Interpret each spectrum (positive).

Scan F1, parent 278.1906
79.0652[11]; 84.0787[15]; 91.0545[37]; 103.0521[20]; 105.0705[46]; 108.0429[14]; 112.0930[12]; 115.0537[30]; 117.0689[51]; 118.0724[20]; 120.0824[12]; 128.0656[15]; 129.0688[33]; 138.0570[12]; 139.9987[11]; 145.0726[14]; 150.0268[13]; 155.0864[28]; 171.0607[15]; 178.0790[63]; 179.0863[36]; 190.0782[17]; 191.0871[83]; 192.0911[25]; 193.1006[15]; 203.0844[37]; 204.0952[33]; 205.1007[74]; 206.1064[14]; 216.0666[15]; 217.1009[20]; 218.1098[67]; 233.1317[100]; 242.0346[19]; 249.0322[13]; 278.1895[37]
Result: Composition C20H24N+; not identified further. Class: Dibenzocycloheptenes. Estimated probability 1.00. Observed at 0.5 min.
Peak assignments: 278.1895 C20H24N+ precursor | 233.1317 C18H17+ (C2H7N lost) | 205.1007 C16H13+ (C4H11N lost) | 193.1006 C15H13+ (C5H11N lost) | 191.0871 C15H11+ (C5H13N lost) | 179.0863 C14H11+ (C6H13N lost) | 155.0864 C12H11+ | 120.0824 C8H10N+ | 117.0689 C9H9+ | 115.0537 C9H7+ | 105.0705 C8H9+ | 91.0545 C7H7+

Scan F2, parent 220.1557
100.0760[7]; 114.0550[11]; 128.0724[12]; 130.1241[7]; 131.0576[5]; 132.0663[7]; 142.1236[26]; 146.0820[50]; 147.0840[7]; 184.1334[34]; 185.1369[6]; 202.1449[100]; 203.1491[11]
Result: C10H22NO4+; most likely C10H21NO4 as [M+H]+. No structure assigned. Estimated probability 0.96. Observed at 0.5 min.
Chance of each structure for C10H21NO4 [M+H]+: Miglustat, CCCCN1CC(O)C(O)C(O)C1CO 50% | CCCCCN1CC(O)C(O)C(O)C1O (in silico) 4% | other 46%
Peak assignments: 202.1449 C10H20NO3+ (H2O lost) | 184.1334 C10H18NO2+ (2 H2O lost) | 146.0820 C6H12NO3+ (C4H10O lost) | 142.1236 C8H16NO+ (C2H6O3 lost) | 132.0663 C5H10NO3+ (C5H12O lost) | 130.1241 C7H16NO+ (C3H6O3 lost) | 114.0550 C5H8NO2+ | 100.0760 C5H10NO+

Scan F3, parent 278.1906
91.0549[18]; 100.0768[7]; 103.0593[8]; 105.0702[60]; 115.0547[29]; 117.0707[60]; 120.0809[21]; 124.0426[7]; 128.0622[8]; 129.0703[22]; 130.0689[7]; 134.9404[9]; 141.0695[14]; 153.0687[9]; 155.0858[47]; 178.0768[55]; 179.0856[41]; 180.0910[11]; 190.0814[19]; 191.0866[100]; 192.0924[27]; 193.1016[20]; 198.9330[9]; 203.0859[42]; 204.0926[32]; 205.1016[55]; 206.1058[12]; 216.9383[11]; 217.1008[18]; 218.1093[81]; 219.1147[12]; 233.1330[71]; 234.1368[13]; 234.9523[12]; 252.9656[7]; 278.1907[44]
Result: [M+H]+ of C20H23N. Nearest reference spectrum Amitriptyline, CN(C)CCC=C1c2ccccc2CCc2ccccc21; the fit is partial, so an isomer is as likely. Class: Benzenoids / Dibenzocycloheptenes. Observed at 0.6 min.
Peak assignments: 278.1907 C20H24N+ precursor | 233.1330 C18H17+ (C2H7N lost) | 205.1016 C16H13+ (C4H11N lost) | 193.1016 C15H13+ (C5H11N lost) | 191.0866 C15H11+ (C5H13N lost) | 179.0856 C14H11+ (C6H13N lost) | 155.0858 C12H11+ | 141.0695 C11H9+ | 129.0703 C10H9+ | 117.0707 C9H9+ | 115.0547 C9H7+ | 105.0702 C8H9+ | 91.0549 C7H7+

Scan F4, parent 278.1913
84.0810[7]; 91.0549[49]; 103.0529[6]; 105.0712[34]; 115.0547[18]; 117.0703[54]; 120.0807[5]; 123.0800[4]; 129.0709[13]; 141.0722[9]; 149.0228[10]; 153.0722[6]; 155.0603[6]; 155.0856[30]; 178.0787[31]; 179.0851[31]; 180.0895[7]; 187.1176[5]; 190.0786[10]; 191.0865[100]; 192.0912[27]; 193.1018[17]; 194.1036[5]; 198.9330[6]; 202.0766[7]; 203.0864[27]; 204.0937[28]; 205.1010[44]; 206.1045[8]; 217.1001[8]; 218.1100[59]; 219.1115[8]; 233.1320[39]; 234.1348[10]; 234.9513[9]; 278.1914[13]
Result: [M+H]+ of Amitriptyline (C20H23N); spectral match. CN(C)CCC=C1c2ccccc2CCc2ccccc21. Observed at 0.6 min.
Peak assignments: 278.1914 C20H24N+ precursor | 233.1320 C18H17+ (C2H7N lost) | 205.1010 C16H13+ (piece *C=C1c2ccccc2CCc2ccccc21) | 193.1018 C15H13+ (C5H11N lost) | 191.0865 C15H11+ (C5H13N lost) | 179.0851 C14H11+ (C6H13N lost) | 155.0856 C12H11+ | 129.0709 C10H9+ | 117.0703 C9H9+ | 115.0547 C9H7+ | 105.0712 C8H9+ | 91.0549 C7H7+ benzyl/tropylium | 84.0810 C5H10N+

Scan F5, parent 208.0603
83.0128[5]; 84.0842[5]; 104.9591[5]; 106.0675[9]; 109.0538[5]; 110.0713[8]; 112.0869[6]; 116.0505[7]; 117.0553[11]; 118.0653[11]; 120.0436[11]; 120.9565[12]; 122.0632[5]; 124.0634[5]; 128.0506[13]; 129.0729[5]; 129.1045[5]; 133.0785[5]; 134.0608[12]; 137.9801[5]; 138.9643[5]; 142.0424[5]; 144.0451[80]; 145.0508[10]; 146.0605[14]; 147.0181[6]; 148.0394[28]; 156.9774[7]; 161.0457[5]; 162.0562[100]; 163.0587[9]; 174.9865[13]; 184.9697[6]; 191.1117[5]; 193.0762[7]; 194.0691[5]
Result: Composition C10H10NO4+; not identified further. Estimated probability 0.99. Observed at 0.7 min.
Peak assignments: 162.0562 C9H8NO2+ (CH2O2 lost) | 148.0394 C8H6NO2+ (C2H4O2 lost) | 146.0605 C9H8NO+ (CH2O3 lost) | 144.0451 C9H6NO+ (CH2O2 + H2O lost) | 134.0608 C8H8NO+ (C2H2O3 lost) | 128.0506 C9H6N+ (CH4O4 lost) | 120.0436 C7H6NO+ (C3H4O3 lost) | 118.0653 C8H8N+ (C2H2O4 lost) | 116.0505 C8H6N+ (C2H4O4 lost) | 83.0128 C4H3O2+

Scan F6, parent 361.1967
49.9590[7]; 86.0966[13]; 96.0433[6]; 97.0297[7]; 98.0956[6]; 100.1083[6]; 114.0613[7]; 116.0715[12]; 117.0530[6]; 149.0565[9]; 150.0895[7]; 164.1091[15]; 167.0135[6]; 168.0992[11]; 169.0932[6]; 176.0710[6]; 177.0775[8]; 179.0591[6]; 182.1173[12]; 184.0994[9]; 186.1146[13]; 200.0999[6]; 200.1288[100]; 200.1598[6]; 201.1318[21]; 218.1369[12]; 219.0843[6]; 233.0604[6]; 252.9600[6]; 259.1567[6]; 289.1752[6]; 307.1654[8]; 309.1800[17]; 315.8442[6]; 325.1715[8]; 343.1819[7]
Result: Composition C16H29N2O7+; not identified further. Estimated probability 0.93. Observed at 1.3 min.
Peak assignments: 307.1654 C16H23N2O4+ (3 H2O lost) | 289.1752 C13H25N2O5+ (C3H4O2 lost) | 259.1567 C13H23O5+ | 200.1288 C10H18NO3+ | 182.1173 C10H16NO2+ | 177.0775 C7H13O5+ | 176.0710 C10H10NO2+ | 149.0565 C4H9N2O4+ | 116.0715 C5H10NO2+ | 98.0956 C6H12N+ | 97.0297 C5H5O2+ | 96.0433 C5H6NO+ | 86.0966 C5H12N+

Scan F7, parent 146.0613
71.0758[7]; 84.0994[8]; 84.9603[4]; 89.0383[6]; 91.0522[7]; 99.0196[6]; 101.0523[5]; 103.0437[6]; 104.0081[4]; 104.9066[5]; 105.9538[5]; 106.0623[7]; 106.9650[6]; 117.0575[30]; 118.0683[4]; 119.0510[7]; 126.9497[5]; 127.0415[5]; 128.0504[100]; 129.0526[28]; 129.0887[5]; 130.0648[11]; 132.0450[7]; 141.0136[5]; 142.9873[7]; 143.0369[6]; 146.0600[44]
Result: Composition C9H8NO+; not identified further. Estimated probability 0.97. Observed at 2.5 min.
Peak assignments: 146.0600 C9H8NO+ precursor | 132.0450 C8H6NO+ (CH2 lost) | 128.0504 C9H6N+ (H2O lost) | 89.0383 C7H5+ (C2H3NO lost)

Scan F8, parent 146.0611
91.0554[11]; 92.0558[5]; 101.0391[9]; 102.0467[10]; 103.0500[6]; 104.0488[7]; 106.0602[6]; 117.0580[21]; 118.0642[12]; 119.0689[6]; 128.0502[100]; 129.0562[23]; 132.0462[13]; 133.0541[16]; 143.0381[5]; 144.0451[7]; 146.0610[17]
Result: Composition C9H8NO+; not identified further. Possibly formed in the source. Estimated probability 1.00. Observed at 2.6 min.
Peak assignments: 146.0610 C9H8NO+ precursor | 128.0502 C9H6N+ (H2O lost) | 118.0642 C8H8N+ (CO lost) | 104.0488 C7H6N+ (C2H2O lost) | 101.0391 C8H5+ (CH3NO lost) | 91.0554 C7H7+ (C2HNO lost)

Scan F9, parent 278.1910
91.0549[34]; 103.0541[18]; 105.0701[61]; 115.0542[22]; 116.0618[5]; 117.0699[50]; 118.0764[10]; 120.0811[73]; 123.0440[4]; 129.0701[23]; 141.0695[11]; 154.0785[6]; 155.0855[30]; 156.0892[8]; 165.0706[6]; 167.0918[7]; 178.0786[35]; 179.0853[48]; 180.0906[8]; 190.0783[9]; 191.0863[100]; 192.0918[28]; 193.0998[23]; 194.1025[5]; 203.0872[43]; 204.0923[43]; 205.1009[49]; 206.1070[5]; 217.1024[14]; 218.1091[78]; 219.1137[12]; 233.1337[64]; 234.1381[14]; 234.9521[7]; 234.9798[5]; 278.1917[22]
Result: Tentative: Amitriptyline (C20H23N, [M+H]+), CN(C)CCC=C1c2ccccc2CCc2ccccc21, or a close isomer. Observed at 2.8 min.
Peak assignments: 278.1917 C20H24N+ precursor | 233.1337 C18H17+ (C2H7N lost) | 205.1009 C16H13+ (C4H11N lost) | 191.0863 C15H11+ (C5H13N lost) | 179.0853 C14H11+ (C6H13N lost) | 155.0855 C12H11+ | 141.0695 C11H9+ | 129.0701 C10H9+ | 117.0699 C9H9+ | 115.0542 C9H7+ | 105.0701 C8H9+ | 103.0541 C8H7+ | 91.0549 C7H7+

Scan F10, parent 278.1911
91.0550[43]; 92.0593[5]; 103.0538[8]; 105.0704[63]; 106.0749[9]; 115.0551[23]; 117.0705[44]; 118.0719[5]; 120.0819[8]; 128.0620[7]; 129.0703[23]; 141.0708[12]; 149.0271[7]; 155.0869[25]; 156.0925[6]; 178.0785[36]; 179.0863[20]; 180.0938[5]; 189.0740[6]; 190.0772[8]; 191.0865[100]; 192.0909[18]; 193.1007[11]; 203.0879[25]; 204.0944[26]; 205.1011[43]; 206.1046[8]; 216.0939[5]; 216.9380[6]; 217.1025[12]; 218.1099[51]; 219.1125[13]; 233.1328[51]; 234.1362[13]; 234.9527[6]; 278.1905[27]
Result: Level 2: Amitriptyline | C20H23N | [M+H]+ | CN(C)CCC=C1c2ccccc2CCc2ccccc21. Observed at 3.3 min.
Peak assignments: 278.1905 C20H24N+ precursor | 233.1328 C18H17+ (C2H7N lost) | 205.1011 C16H13+ (piece *C=C1c2ccccc2CCc2ccccc21) | 193.1007 C15H13+ (C5H11N lost) | 191.0865 C15H11+ (C5H13N lost) | 179.0863 C14H11+ (C6H13N lost) | 155.0869 C12H11+ | 141.0708 C11H9+ | 129.0703 C10H9+ | 117.0705 C9H9+ | 115.0551 C9H7+ | 105.0704 C8H9+ | 103.0538 C8H7+ | 91.0550 C7H7+ benzyl/tropylium

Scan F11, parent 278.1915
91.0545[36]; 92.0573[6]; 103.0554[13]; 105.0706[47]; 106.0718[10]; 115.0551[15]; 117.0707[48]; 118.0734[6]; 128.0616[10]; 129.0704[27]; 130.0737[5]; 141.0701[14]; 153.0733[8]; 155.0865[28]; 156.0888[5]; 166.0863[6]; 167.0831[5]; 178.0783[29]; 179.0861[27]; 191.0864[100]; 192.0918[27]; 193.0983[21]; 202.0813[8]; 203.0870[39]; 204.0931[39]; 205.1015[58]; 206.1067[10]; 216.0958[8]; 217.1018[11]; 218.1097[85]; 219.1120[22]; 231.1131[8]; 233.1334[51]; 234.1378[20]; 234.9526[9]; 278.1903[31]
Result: Composition C20H24N+; not identified further. Class: Dibenzocycloheptenes. Estimated probability 1.00. Observed at 3.3 min.
Peak assignments: 278.1903 C20H24N+ precursor | 233.1334 C18H17+ (C2H7N lost) | 205.1015 C16H13+ (C4H11N lost) | 191.0864 C15H11+ (C5H13N lost) | 179.0861 C14H11+ (C6H13N lost) | 155.0865 C12H11+ | 141.0701 C11H9+ | 129.0704 C10H9+ | 117.0707 C9H9+ | 115.0551 C9H7+ | 105.0706 C8H9+ | 103.0554 C8H7+ | 91.0545 C7H7+

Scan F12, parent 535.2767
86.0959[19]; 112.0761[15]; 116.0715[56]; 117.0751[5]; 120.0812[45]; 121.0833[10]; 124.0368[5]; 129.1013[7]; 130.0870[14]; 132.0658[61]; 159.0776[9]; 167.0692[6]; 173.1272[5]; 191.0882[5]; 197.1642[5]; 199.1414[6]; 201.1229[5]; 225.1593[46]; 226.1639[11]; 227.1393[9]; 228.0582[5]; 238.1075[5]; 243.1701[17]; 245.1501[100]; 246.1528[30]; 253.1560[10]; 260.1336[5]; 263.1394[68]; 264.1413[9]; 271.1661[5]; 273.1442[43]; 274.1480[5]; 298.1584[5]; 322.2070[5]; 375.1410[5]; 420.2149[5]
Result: C26H39N4O8+; most likely C26H38N4O8 as [M+H]+. No structure assigned. Class: Polypeptides. Estimated probability 0.91. Observed at 3.5 min.
Peak assignments: 420.2149 C21H30N3O6+ | 273.1442 C12H21N2O5+ | 271.1661 C13H23N2O4+ | 263.1394 C14H19N2O3+ | 253.1560 C13H21N2O3+ | 245.1501 C11H21N2O4+ | 243.1701 C12H23N2O3+ | 238.1075 C12H16NO4+ | 227.1393 C11H19N2O3+ | 225.1593 C12H21N2O2+ | 201.1229 C9H17N2O3+ | 197.1642 C11H21N2O+ | 159.0776 C6H11N2O3+ | 132.0658 C5H10NO3+ | 130.0870 C6H12NO2+ | 129.1013 C6H13N2O+ | 120.0812 C8H10N+ | 116.0715 C5H10NO2+ | 112.0761 C6H10NO+ | 86.0959 C5H12N+

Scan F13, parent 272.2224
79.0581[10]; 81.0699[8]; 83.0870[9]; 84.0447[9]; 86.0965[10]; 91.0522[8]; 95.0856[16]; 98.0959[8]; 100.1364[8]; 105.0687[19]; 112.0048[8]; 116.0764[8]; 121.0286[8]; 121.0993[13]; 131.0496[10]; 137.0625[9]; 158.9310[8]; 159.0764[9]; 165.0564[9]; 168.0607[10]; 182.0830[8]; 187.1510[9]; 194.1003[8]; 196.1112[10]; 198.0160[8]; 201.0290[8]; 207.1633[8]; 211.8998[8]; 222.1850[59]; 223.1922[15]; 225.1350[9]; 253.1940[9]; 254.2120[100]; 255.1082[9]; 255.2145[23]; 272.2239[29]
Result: Composition C15H30NO3+; not identified further. Estimated probability 0.99. Observed at 3.6 min.
Peak assignments: 272.2239 C15H30NO3+ precursor | 254.2120 C15H28NO2+ (H2O lost) | 222.1850 C14H24NO+ (CH6O2 lost) | 98.0959 C6H12N+ | 95.0856 C7H11+ | 86.0965 C5H12N+ | 84.0447 C4H6NO+ | 83.0870 C6H11+ | 81.0699 C6H9+

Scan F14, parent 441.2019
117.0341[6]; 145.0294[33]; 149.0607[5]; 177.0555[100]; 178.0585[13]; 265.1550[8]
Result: C24H28N2O6, seen as [M+H]+. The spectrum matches Diferuloyl putrescine, COc1cc(C=CC(=O)NCCCCNC(=O)C=Cc2ccc(O)c(OC)c2)ccc1O (MSI level 2). Belongs to Phenols. Observed at 4.1 min.
Peak assignments: 265.1550 C14H21N2O3+ (piece *NCCCCNC(=O)C=Cc1ccc(O)c(OC)c1) | 177.0555 C10H9O3+ feruloyl acylium | 149.0607 C9H9O2+ (piece *C=Cc1ccc(O)c(OC)c1) | 145.0294 C9H5O2+ | 117.0341 C8H5O+

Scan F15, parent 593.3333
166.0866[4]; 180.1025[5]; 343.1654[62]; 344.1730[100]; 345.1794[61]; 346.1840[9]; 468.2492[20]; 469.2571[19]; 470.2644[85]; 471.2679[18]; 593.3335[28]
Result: C33H45N4O6+; most likely C33H44N4O6 as [M+H]+. No structure assigned. Class: Tetrapyrroles and derivatives. Estimated probability 0.98. Observed at 4.2 min.
Chance of each structure for C33H44N4O6 [M+H]+: Urobilinogen, CCC1=C(C)C(Cc2[nH]c(Cc3[nH]c(CC4NC(=O)C(C)=C4CC)c(C)c3CCC(=O)O)c(CCC(=O)O)c2C)NC1=O 49% | CCC1=C(C)C(Cc2[nH]c(Cc3[nH]c(CC4NC(=O)C(CC)=C4C)c(C)c3CCC(=O)O)c(CCC(=O)O)c2C)NC1=O 3% | CCC=C(C)C(Cc1[nH]c(C=C2N=C(CC3NC(=O)C(C)=C3CC)C(C)=C2CCC(=O)O)c(CCC(=O)O)c1C)NC=O 3% | other 45%
Peak assignments: 593.3335 C33H45N4O6+ precursor | 470.2644 C26H36N3O5+ | 469.2571 C28H37O6+ | 468.2492 C26H34N3O5+ | 343.1654 C19H23N2O4+ | 180.1025 C10H14NO2+ | 166.0866 C9H12NO2+

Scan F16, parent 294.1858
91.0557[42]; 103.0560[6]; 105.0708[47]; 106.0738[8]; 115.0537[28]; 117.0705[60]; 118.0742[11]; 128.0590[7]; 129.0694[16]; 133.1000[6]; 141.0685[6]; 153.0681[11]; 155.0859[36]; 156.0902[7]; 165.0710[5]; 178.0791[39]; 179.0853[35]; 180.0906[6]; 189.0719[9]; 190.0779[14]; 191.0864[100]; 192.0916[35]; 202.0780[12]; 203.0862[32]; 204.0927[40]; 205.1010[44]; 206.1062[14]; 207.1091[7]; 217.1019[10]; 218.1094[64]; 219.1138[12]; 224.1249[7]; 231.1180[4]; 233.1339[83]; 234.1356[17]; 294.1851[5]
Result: Composition C20H24NO+; not identified further. Class: Dibenzocycloheptenes. Estimated probability 1.00. Observed at 4.7 min.
Peak assignments: 294.1851 C20H24NO+ precursor | 233.1339 C18H17+ (C2H7NO lost) | 231.1180 C18H15+ (C2H9NO lost) | 217.1019 C17H13+ (C3H11NO lost) | 205.1010 C16H13+ (C4H11NO lost) | 191.0864 C15H11+ | 179.0853 C14H11+ | 165.0710 C13H9+ | 155.0859 C12H11+ | 129.0694 C10H9+ | 117.0705 C9H9+ | 115.0537 C9H7+ | 105.0708 C8H9+ | 91.0557 C7H7+

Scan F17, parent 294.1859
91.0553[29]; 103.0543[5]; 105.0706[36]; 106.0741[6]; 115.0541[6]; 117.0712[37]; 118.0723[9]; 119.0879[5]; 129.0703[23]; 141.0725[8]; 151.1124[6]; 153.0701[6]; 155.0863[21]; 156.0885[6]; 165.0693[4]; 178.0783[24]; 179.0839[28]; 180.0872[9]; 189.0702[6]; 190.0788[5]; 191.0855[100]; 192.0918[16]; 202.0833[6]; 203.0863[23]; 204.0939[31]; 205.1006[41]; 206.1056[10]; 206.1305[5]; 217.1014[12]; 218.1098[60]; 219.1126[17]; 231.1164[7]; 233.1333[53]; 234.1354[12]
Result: Composition C20H24NO+; not identified further. Class: Dibenzocycloheptenes. Estimated probability 1.00. Observed at 4.7 min.
Peak assignments: 233.1333 C18H17+ (C2H7NO lost) | 231.1164 C18H15+ (C2H9NO lost) | 217.1014 C17H13+ (C3H11NO lost) | 205.1006 C16H13+ (C4H11NO lost) | 191.0855 C15H11+ | 165.0693 C13H9+ | 155.0863 C12H11+ | 153.0701 C12H9+ | 151.1124 C10H15O+ | 129.0703 C10H9+ | 117.0712 C9H9+ | 115.0541 C9H7+ | 105.0706 C8H9+ | 103.0543 C8H7+ | 91.0553 C7H7+

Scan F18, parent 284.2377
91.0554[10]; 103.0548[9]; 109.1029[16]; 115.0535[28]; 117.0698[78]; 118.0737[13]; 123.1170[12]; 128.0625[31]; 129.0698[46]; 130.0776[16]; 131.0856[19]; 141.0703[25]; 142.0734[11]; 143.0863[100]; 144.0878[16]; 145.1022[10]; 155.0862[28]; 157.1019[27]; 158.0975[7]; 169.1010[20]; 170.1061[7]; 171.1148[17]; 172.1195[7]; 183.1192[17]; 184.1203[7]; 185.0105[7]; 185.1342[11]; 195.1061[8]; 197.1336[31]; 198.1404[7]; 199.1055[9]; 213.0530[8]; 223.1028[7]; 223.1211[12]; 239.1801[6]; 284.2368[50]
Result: Composition C20H30N+; not identified further. Estimated probability 1.00. Observed at 5.3 min.
Peak assignments: 284.2368 C20H30N+ precursor | 239.1801 C18H23+ (C2H7N lost) | 197.1336 C15H17+ (C5H13N lost) | 185.1342 C14H17+ (C6H13N lost) | 169.1010 C13H13+ | 158.0975 C11H12N+ | 157.1019 C12H13+ | 155.0862 C12H11+ | 145.1022 C11H13+ | 143.0863 C11H11+ | 141.0703 C11H9+ | 131.0856 C10H11+ | 129.0698 C10H9+ | 123.1170 C9H15+ | 117.0698 C9H9+ | 115.0535 C9H7+ | 103.0548 C8H7+ | 91.0554 C7H7+

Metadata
Organism or sample type: Mus musculus
MS platform: maXis
Study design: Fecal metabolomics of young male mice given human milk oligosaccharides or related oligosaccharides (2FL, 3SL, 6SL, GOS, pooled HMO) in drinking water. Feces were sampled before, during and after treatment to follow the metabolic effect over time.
Material: feces
Treatment stage: Treatment
Method: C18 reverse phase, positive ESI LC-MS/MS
Treatment: pHMO in drinking water
Time: day of treatment: d6
Tags: Metabolomics
